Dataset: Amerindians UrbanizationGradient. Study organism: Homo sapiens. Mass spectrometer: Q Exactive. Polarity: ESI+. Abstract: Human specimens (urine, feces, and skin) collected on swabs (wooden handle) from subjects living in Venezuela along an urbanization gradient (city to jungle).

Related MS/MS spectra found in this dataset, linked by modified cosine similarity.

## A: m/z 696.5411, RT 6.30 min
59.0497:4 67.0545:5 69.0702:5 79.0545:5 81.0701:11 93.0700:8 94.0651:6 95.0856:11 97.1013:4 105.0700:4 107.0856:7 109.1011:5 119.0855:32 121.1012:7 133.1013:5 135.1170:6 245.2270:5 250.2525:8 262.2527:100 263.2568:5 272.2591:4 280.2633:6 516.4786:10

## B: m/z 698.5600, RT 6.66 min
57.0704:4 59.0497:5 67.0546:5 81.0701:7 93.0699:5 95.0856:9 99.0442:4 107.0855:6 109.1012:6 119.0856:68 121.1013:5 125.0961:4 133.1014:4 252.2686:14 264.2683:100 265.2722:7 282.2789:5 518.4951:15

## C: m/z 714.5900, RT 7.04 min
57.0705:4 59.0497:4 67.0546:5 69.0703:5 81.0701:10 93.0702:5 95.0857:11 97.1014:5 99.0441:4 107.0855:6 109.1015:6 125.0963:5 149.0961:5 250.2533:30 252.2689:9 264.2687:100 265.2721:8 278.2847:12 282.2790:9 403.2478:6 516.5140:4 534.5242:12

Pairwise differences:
B vs A: delta m/z 2.0189, +H2
C vs B: delta m/z 16.0300, +CH4

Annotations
B: HexCer 18:1;O2/16:1, C40H75NO8, [M+H]+; hexosylceramide by its class-specific fragments.
A: Composition C40H74NO8+; not identified further. Likely class: Sphingolipids.
C: [M+H]+ of HexCer 18:1;O2/17:0, C41H79NO8 (rule-based lipid annotation). Double-bond positions are not determined.
